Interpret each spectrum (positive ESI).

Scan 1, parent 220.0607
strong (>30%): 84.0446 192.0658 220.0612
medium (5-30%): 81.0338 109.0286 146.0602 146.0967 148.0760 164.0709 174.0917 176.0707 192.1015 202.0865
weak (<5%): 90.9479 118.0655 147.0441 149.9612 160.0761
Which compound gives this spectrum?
Composition C11H10NO4+; not identified further. Class: Carboxylic acids and derivatives. Observed at 43 s.
Annotated peaks: m/z 81.0338 C5H5O+; m/z 84.0446 C4H6NO+; m/z 109.0286 C6H5O2+; m/z 118.0655 C8H8N+; m/z 146.0602 C9H8NO+; m/z 148.0760 C9H10NO+; m/z 164.0709 C9H10NO2+; m/z 176.0707 C10H10NO2+; m/z 192.0658 C10H10NO3+; m/z 220.0612 precursor

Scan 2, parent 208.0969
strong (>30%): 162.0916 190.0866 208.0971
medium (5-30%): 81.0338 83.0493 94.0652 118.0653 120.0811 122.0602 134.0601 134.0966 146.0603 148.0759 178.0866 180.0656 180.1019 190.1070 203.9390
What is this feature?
Composition C11H14NO3+; not identified further. Observed at 43 s.
Annotated peaks: m/z 81.0338 C5H5O+; m/z 83.0493 C5H7O+; m/z 94.0652 C6H8N+; m/z 118.0653 C8H8N+; m/z 120.0811 C8H10N+; m/z 122.0602 C7H8NO+; m/z 134.0601 C8H8NO+; m/z 134.0966 C9H12N+; m/z 146.0603 C9H8NO+; m/z 148.0759 C9H10NO+; m/z 162.0916 C10H12NO+; m/z 178.0866 C10H12NO2+; m/z 180.0656 C9H10NO3+; m/z 180.1019 C10H14NO2+; m/z 190.0866 C11H12NO2+; m/z 208.0971 precursor

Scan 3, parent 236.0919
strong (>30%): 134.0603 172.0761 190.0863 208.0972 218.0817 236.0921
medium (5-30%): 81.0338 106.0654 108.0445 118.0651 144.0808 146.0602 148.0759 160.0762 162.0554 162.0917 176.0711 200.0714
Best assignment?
Composition C12H14NO4+; not identified further. Observed at 44 s.
Annotated peaks: m/z 81.0338 C5H5O+; m/z 106.0654 C7H8N+; m/z 108.0445 C6H6NO+; m/z 118.0651 C8H8N+; m/z 134.0603 C8H8NO+; m/z 144.0808 C10H10N+; m/z 146.0602 C9H8NO+; m/z 148.0759 C9H10NO+; m/z 160.0762 C10H10NO+; m/z 162.0554 C9H8NO2+; m/z 162.0917 C10H12NO+; m/z 172.0761 C11H10NO+; m/z 176.0711 C10H10NO2+; m/z 190.0863 C11H12NO2+; m/z 200.0714 C12H10NO2+; m/z 208.0972 C11H14NO3+; m/z 218.0817 C12H12NO3+; m/z 236.0921 precursor

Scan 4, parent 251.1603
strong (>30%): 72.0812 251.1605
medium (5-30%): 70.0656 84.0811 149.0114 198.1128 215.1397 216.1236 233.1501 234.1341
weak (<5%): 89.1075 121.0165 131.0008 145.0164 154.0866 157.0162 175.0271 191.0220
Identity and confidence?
Likely formula C10H22N2O5 ([M+H]+, ion C10H23N2O5+). Class: Organooxygen compounds. Observed at 50 s.
Annotated peaks: m/z 70.0656 C4H8N+; m/z 72.0812 C4H10N+; m/z 84.0811 C5H10N+; m/z 198.1128 C10H16NO3+; m/z 215.1397 C10H19N2O3+; m/z 216.1236 C10H18NO4+; m/z 233.1501 C10H21N2O4+; m/z 234.1341 C10H20NO5+; m/z 251.1605 precursor
Candidates for C10H22N2O5 [M+H]+, with the chance of each: NCCCCNCC(=O)C(O)C(O)C(O)CO (in silico) (0.05); NCCCCNC1C(O)OC(CO)C(O)C1O (in silico) (0.04); NCCCCNCC1(O)OC(CO)C(O)C1O (in silico) (0.04); NCCCCNC(C=O)C(O)C(O)C(O)CO (in silico) (0.03); something else (0.84)

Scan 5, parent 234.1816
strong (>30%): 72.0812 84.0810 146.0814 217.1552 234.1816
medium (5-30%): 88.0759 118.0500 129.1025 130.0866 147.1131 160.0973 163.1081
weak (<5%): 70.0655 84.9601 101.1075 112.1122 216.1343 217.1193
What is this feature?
Level 3: related to the [M+H]+ ion of N1-Acetylspermidine, CC(=O)NCCCNCCCCN, with +CH2O2 (+46.0055 Da). Formula C10H23N3O3, [M+H]+. The link is tentative. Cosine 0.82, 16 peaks. Observed at 52 s.
Annotated peaks: m/z 70.0655 C4H8N+; m/z 72.0812 C4H10N+; m/z 84.0810 C5H10N+; m/z 112.1122 C7H14N+; m/z 118.0500 C4H8NO3+; m/z 129.1025 C6H13N2O+; m/z 130.0866 C6H12NO2+; m/z 146.0814 C6H12NO3+; m/z 147.1131 C6H15N2O2+; m/z 160.0973 C7H14NO3+; m/z 163.1081 C6H15N2O3+; m/z 217.1552 C10H21N2O3+; m/z 234.1816 precursor

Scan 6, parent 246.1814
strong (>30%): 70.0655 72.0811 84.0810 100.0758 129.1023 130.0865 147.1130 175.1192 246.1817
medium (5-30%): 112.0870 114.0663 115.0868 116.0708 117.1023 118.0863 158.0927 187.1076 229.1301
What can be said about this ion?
Composition C11H24N3O3+; not identified further. Class: Carboxylic acids and derivatives. Observed at 64 s.
Annotated peaks: m/z 70.0655 C4H8N+; m/z 72.0811 C4H10N+; m/z 84.0810 C5H10N+; m/z 100.0758 C5H10NO+; m/z 112.0870 C5H10N3+; m/z 114.0663 C4H8N3O+; m/z 115.0868 C5H11N2O+; m/z 116.0708 C5H10NO2+; m/z 117.1023 C5H13N2O+; m/z 118.0863 C5H12NO2+; m/z 129.1023 C6H13N2O+; m/z 130.0865 C6H12NO2+; m/z 147.1130 C6H15N2O2+; m/z 158.0927 C6H12N3O2+; m/z 187.1076 C8H15N2O3+; m/z 246.1817 precursor

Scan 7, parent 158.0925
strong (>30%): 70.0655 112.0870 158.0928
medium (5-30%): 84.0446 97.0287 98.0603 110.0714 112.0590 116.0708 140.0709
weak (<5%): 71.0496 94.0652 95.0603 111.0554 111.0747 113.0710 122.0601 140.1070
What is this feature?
Composition C6H12N3O2+; not identified further. Observed at 65 s.
Annotated peaks: m/z 70.0655 C4H8N+; m/z 71.0496 C4H7O+; m/z 84.0446 C4H6NO+; m/z 95.0603 C5H7N2+; m/z 97.0287 C5H5O2+; m/z 98.0603 C5H8NO+; m/z 110.0714 C5H8N3+; m/z 111.0554 C5H7N2O+; m/z 112.0870 C5H10N3+; m/z 113.0710 C5H9N2O+; m/z 116.0708 C5H10NO2+; m/z 158.0928 precursor

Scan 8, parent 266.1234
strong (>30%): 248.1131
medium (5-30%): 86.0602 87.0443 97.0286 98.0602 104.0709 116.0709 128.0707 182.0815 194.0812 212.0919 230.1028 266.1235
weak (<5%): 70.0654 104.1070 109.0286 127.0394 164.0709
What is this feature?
Composition C10H20NO7+; not identified further. Class: Carboxylic acids and derivatives. Observed at 65 s.
Annotated peaks: m/z 86.0602 C4H8NO+; m/z 87.0443 C4H7O2+; m/z 97.0286 C5H5O2+; m/z 98.0602 C5H8NO+; m/z 104.0709 C4H10NO2+; m/z 109.0286 C6H5O2+; m/z 116.0709 C5H10NO2+; m/z 128.0707 C6H10NO2+; m/z 164.0709 C9H10NO2+; m/z 182.0815 C9H12NO3+; m/z 194.0812 C10H12NO3+; m/z 212.0919 C10H14NO4+; m/z 230.1028 C10H16NO5+; m/z 248.1131 C10H18NO6+; m/z 266.1235 precursor

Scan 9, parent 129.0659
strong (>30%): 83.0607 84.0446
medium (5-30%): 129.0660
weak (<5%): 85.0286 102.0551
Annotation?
Best structure, with high confidence: Glutamine, NC(=O)CCC(N)C(=O)O (C5H10N2O3, [M+H-H2O]+). Class: Carboxylic acids and derivatives. Observed at 67 s.
Annotated peaks: m/z 83.0607 C4H7N2+; m/z 84.0446 C4H6NO+; m/z 85.0286 C4H5O2+; m/z 129.0660 precursor
Candidates for C5H10N2O3 [M+H-H2O]+, with the chance of each: Glutamine, NC(=O)CCC(N)C(=O)O (0.93); something else (0.07)

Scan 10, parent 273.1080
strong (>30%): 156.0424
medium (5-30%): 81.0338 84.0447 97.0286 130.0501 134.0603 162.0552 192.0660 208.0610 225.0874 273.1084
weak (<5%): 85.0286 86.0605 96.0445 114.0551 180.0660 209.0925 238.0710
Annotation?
Tentative composition C11H17N2O6+. Observed at 68 s.
Annotated peaks: m/z 81.0338 C5H5O+; m/z 84.0447 C4H6NO+; m/z 97.0286 C5H5O2+; m/z 130.0501 C5H8NO3+; m/z 134.0603 C8H8NO+; m/z 156.0424 C7H8O4+•; m/z 162.0552 C9H8NO2+; m/z 192.0660 C10H10NO3+; m/z 208.0610 C10H10NO4+; m/z 225.0874 C10H13N2O4+; m/z 273.1084 precursor

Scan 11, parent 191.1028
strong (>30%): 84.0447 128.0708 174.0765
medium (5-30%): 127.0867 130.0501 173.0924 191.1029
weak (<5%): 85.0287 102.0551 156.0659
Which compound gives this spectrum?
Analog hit: Glutamylglycine | NC(CCC(=O)NCC(=O)O)C(=O)O | [M+H]+ | delta -13.9793 | +H2 -O. Formula C7H14N2O4, [M+H]+. Treat the relationship as a lead only. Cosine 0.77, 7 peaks. Observed at 69 s.
Annotated peaks: m/z 84.0447 C4H6NO+; m/z 85.0287 C4H5O2+; m/z 102.0551 C4H8NO2+; m/z 128.0708 C6H10NO2+; m/z 130.0501 C5H8NO3+; m/z 174.0765 C7H12NO4+; m/z 191.1029 precursor

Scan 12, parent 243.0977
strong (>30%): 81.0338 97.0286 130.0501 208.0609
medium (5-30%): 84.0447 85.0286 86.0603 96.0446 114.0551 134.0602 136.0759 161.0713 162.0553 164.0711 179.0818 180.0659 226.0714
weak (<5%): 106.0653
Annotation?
Composition C10H15N2O5+; not identified further. Class: Carboxylic acids and derivatives. Observed at 69 s.
Annotated peaks: m/z 81.0338 C5H5O+; m/z 84.0447 C4H6NO+; m/z 85.0286 C4H5O2+; m/z 86.0603 C4H8NO+; m/z 96.0446 C5H6NO+; m/z 97.0286 C5H5O2+; m/z 106.0653 C7H8N+; m/z 114.0551 C5H8NO2+; m/z 130.0501 C5H8NO3+; m/z 134.0602 C8H8NO+; m/z 136.0759 C8H10NO+; m/z 161.0713 C9H9N2O+; m/z 162.0553 C9H8NO2+; m/z 164.0711 C9H10NO2+; m/z 179.0818 C9H11N2O2+; m/z 180.0659 C9H10NO3+; m/z 208.0609 C10H10NO4+; m/z 226.0714 C10H12NO5+

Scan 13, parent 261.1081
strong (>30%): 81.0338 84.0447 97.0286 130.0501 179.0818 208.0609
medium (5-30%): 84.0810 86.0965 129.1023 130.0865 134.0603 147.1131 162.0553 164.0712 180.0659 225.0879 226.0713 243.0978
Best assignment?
Likely formula C10H16N2O6 ([M+H]+, ion C10H17N2O6+). Class: Carboxylic acids and derivatives. Observed at 69 s.
Annotated peaks: m/z 81.0338 C5H5O+; m/z 84.0447 C4H6NO+; m/z 84.0810 C5H10N+; m/z 86.0965 C5H12N+; m/z 97.0286 C5H5O2+; m/z 129.1023 C6H13N2O+; m/z 130.0501 C5H8NO3+; m/z 130.0865 C6H12NO2+; m/z 134.0603 C8H8NO+; m/z 147.1131 C6H15N2O2+; m/z 162.0553 C9H8NO2+; m/z 164.0712 C9H10NO2+; m/z 179.0818 C9H11N2O2+; m/z 180.0659 C9H10NO3+; m/z 208.0609 C10H10NO4+; m/z 225.0879 C10H13N2O4+; m/z 226.0713 C10H12NO5+; m/z 243.0978 C10H15N2O5+

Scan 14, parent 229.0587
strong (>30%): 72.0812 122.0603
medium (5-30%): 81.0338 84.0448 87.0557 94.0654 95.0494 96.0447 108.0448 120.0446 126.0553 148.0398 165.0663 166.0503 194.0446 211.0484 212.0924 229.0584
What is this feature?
Likely formula C7H14N2O4 ([M+K]+, ion C7H14KN2O4+). Class: Carboxylic acids and derivatives. This ion alone may not settle the call. Observed at 70 s.
Annotated peaks: m/z 72.0812 C4H10N+; m/z 81.0338 C5H5O+; m/z 84.0448 C4H6NO+; m/z 87.0557 C3H7N2O+; m/z 94.0654 C6H8N+; m/z 95.0494 C6H7O+; m/z 96.0447 C5H6NO+; m/z 108.0448 C6H6NO+; m/z 120.0446 C7H6NO+; m/z 122.0603 C7H8NO+; m/z 126.0553 C6H8NO2+; m/z 211.0484 C7H12KN2O3+; m/z 229.0584 precursor

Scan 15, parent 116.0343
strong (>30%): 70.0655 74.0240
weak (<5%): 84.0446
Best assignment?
Composition C4H6NO3+; not identified further. Observed at 71 s.
Annotated peaks: m/z 74.0240 C2H4NO2+
Candidates for C4H5NO3 [M+H]+, with the chance of each: 3-aminooxolane-2,5-dione, NC1CC(=O)OC1=O (0.22); 4-oxoazetidine-2-carboxylic acid, O=C1CC(C(=O)O)N1 (0.05); something else (0.73)

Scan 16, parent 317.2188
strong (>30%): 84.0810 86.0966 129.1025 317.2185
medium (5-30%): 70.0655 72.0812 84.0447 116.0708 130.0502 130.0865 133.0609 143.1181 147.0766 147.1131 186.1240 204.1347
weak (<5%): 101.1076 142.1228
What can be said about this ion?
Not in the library, but it fragments like Lysyl-Isoleucine (CCC(C)C(NC(=O)C(N)CCCCN)C(=O)O) offset by +57.0215 = +C2H3NO. So [M+H]+ of C14H28N4O4. The scaffold is a hypothesis. Observed at 72 s.
Annotated peaks: m/z 70.0655 C4H8N+; m/z 72.0812 C4H10N+; m/z 84.0447 C4H6NO+; m/z 84.0810 C5H10N+; m/z 86.0966 C5H12N+; m/z 101.1076 C5H13N2+; m/z 116.0708 C5H10NO2+; m/z 129.1025 C6H13N2O+; m/z 130.0502 C5H8NO3+; m/z 130.0865 C6H12NO2+; m/z 143.1181 C7H15N2O+; m/z 147.0766 C5H11N2O3+; m/z 147.1131 C6H15N2O2+; m/z 186.1240 C8H16N3O2+; m/z 204.1347 C8H18N3O3+; m/z 317.2185 precursor

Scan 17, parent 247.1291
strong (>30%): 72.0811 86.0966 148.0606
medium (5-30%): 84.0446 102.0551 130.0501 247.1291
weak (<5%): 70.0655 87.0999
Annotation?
Level 3: C10H18N2O5 | [M+H]+ | Val-Glu or isomer | CC(C)C(N)C(=O)NC(CCC(=O)O)C(=O)O. Compound class: Organic acids and derivatives > Carboxylic acids and derivatives. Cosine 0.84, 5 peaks. Observed at 72 s.
Annotated peaks: m/z 72.0811 C4H10N+; m/z 84.0446 C4H6NO+; m/z 102.0551 C4H8NO2+; m/z 130.0501 C5H8NO3+; m/z 148.0606 C5H10NO4+; m/z 247.1291 precursor

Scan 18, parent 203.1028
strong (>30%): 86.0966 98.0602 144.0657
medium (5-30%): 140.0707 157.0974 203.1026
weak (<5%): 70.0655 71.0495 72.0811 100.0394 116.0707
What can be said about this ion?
Likely formula C8H14N2O4 ([M+H]+, ion C8H15N2O4+). Class: Carboxylic acids and derivatives. Observed at 73 s.
Annotated peaks: m/z 86.0966 C5H12N+; m/z 98.0602 C5H8NO+; m/z 140.0707 C7H10NO2+; m/z 144.0657 C6H10NO3+; m/z 157.0974 C7H13N2O2+; m/z 203.1026 precursor

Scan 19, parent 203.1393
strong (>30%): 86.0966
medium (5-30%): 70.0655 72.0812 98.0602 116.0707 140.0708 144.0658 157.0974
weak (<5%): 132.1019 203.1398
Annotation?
Composition C9H19N2O3+; not identified further. Class: Carboxylic acids and derivatives. Observed at 75 s.
Annotated peaks: m/z 70.0655 C4H8N+; m/z 72.0812 C4H10N+; m/z 86.0966 C5H12N+; m/z 98.0602 C5H8NO+; m/z 116.0707 C5H10NO2+; m/z 140.0708 C7H10NO2+; m/z 144.0658 C6H10NO3+; m/z 157.0974 C7H13N2O2+; m/z 203.1398 precursor

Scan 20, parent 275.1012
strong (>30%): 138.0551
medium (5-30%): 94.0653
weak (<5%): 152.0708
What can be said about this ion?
Composition C14H15N2O4+; not identified further. Observed at 76 s.
Annotated peaks: m/z 94.0653 C6H8N+; m/z 138.0551 C7H8NO2+

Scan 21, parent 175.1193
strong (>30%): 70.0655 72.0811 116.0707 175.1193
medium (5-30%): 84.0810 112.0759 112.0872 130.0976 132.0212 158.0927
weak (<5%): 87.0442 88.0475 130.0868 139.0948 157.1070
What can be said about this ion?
Level 3: C6H14N4O2 | [M+H]+ | Arginine or isomer | N=C(N)NCCCC(N)C(=O)O. Compound class: Organic acids and derivatives > Carboxylic acids and derivatives. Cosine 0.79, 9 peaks. Observed at 77 s.
Annotated peaks: m/z 70.0655 C4H8N+; m/z 72.0811 C4H10N+; m/z 112.0872 C5H10N3+; m/z 116.0707 C5H10NO2+; m/z 130.0976 C5H12N3O+; m/z 158.0927 C6H12N3O2+; m/z 175.1193 precursor

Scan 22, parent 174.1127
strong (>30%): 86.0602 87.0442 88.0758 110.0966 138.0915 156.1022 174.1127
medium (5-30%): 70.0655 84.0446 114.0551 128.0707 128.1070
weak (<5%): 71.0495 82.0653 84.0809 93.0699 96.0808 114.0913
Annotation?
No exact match. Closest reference: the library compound, CC(CO)NCCCC(=O)O ([M+H]+ 162.1125), shifted by +12.0000 (+C). So [M+H]+ of C8H15NO3. Treat the relationship as a lead only. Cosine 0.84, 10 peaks. Observed at 77 s.
Annotated peaks: m/z 70.0655 C4H8N+; m/z 86.0602 C4H8NO+; m/z 87.0442 C4H7O2+; m/z 88.0758 C4H10NO+; m/z 110.0966 C7H12N+; m/z 114.0913 C6H12NO+; m/z 138.0915 C8H12NO+; m/z 156.1022 C8H14NO2+; m/z 174.1127 precursor

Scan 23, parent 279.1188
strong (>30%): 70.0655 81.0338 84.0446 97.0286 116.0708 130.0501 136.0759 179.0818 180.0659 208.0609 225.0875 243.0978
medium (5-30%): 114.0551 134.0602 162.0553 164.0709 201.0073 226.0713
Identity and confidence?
Likely formula C10H18N2O7 ([M+H]+, ion C10H19N2O7+). Class: Carboxylic acids and derivatives. Observed at 78 s.
Annotated peaks: m/z 70.0655 C4H8N+; m/z 81.0338 C5H5O+; m/z 84.0446 C4H6NO+; m/z 97.0286 C5H5O2+; m/z 114.0551 C5H8NO2+; m/z 116.0708 C5H10NO2+; m/z 130.0501 C5H8NO3+; m/z 134.0602 C8H8NO+; m/z 136.0759 C8H10NO+; m/z 162.0553 C9H8NO2+; m/z 164.0709 C9H10NO2+; m/z 179.0818 C9H11N2O2+; m/z 180.0659 C9H10NO3+; m/z 208.0609 C10H10NO4+; m/z 225.0875 C10H13N2O4+; m/z 226.0713 C10H12NO5+; m/z 243.0978 C10H15N2O5+

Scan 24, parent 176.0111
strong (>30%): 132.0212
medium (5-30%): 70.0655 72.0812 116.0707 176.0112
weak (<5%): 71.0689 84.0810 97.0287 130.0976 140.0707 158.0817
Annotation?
Composition C7H7KNO2+; not identified further. This ion alone may not settle the call. Observed at 79 s.
Annotated peaks: m/z 132.0212 C6H7KN+; m/z 176.0112 precursor

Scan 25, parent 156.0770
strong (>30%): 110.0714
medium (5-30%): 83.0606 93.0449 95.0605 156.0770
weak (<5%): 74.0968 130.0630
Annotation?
[M+H]+ of histidine (C6H9N3O2); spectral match. NC(Cc1cnc[nH]1)C(=O)O. (Organic acids and derivatives > Carboxylic acids and derivatives). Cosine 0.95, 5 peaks. Observed at 80 s.
Annotated peaks: m/z 83.0606 C4H7N2+ (*Cc1cnc[nH]1); m/z 93.0449 C5H5N2+; m/z 95.0605 C5H7N2+; m/z 110.0714 C5H8N3+ histidine immonium; m/z 156.0770 precursor

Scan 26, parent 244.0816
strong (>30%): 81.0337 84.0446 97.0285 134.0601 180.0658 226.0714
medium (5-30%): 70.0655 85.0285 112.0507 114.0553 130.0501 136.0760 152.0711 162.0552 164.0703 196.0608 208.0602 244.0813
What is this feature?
Composition C10H14NO6+; not identified further. Class: Carboxylic acids and derivatives. Observed at 88 s.
Annotated peaks: m/z 70.0655 C4H8N+; m/z 81.0337 C5H5O+; m/z 84.0446 C4H6NO+; m/z 85.0285 C4H5O2+; m/z 97.0285 C5H5O2+; m/z 114.0553 C5H8NO2+; m/z 130.0501 C5H8NO3+; m/z 134.0601 C8H8NO+; m/z 136.0760 C8H10NO+; m/z 152.0711 C8H10NO2+; m/z 162.0552 C9H8NO2+; m/z 164.0703 C9H10NO2+; m/z 180.0658 C9H10NO3+; m/z 196.0608 C9H10NO4+; m/z 208.0602 C10H10NO4+; m/z 226.0714 C10H12NO5+; m/z 244.0813 precursor

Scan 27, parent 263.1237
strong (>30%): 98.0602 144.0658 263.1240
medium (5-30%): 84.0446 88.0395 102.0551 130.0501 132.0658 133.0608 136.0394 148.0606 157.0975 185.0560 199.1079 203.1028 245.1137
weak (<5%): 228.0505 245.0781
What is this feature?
Likely formula C10H18N2O6 ([M+H]+, ion C10H19N2O6+). Class: Carboxylic acids and derivatives. Observed at 89 s.
Annotated peaks: m/z 84.0446 C4H6NO+; m/z 88.0395 C3H6NO2+; m/z 98.0602 C5H8NO+; m/z 102.0551 C4H8NO2+; m/z 130.0501 C5H8NO3+; m/z 132.0658 C5H10NO3+; m/z 133.0608 C4H9N2O3+; m/z 136.0394 C7H6NO2+; m/z 144.0658 C6H10NO3+; m/z 148.0606 C5H10NO4+; m/z 157.0975 C7H13N2O2+; m/z 185.0560 C7H9N2O4+; m/z 199.1079 C9H15N2O3+; m/z 203.1028 C8H15N2O4+; m/z 245.1137 C10H17N2O5+; m/z 263.1240 precursor

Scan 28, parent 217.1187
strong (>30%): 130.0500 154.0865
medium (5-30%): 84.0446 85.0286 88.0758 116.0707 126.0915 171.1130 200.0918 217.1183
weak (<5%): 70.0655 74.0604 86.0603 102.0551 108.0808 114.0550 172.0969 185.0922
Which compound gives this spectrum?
Likely formula C9H16N2O4 ([M+H]+, ion C9H17N2O4+). Class: Carboxylic acids and derivatives. Observed at 91 s.
Annotated peaks: m/z 70.0655 C4H8N+; m/z 84.0446 C4H6NO+; m/z 85.0286 C4H5O2+; m/z 88.0758 C4H10NO+; m/z 116.0707 C5H10NO2+; m/z 126.0915 C7H12NO+; m/z 130.0500 C5H8NO3+; m/z 154.0865 C8H12NO2+; m/z 171.1130 C8H15N2O2+; m/z 200.0918 C9H14NO4+; m/z 217.1183 precursor
Candidates for C9H16N2O4 [M+H]+, with the chance of each: CC(=O)C(C)NC(CCC(N)=O)C(=O)O (in silico) (0.15); 5-amino-2-morpholin-4-yl-5-oxopentanoic acid, NC(=O)CCC(C(=O)O)N1CCOCC1 (0.13); something else (0.72)

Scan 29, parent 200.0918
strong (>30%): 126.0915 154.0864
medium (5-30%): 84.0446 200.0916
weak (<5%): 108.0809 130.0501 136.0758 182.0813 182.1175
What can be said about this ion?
Composition C9H14NO4+; not identified further. Class: Carboxylic acids and derivatives. Observed at 92 s.
Annotated peaks: m/z 84.0446 C4H6NO+; m/z 126.0915 C7H12NO+; m/z 130.0501 C5H8NO3+; m/z 154.0864 C8H12NO2+; m/z 200.0916 precursor

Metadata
Organism: Solanum lycopersicum
Instrument: Q Exactive
Study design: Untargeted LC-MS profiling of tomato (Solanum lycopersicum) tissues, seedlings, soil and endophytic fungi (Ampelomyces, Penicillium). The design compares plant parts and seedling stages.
This injection: method: Scherzo column, positive ESI, Q Exactive; material: Mesocarp; extract: methanol-water (1:1)
Project: Tomato Endophyte Positive Mode
Keywords: Tomato, Endophyte
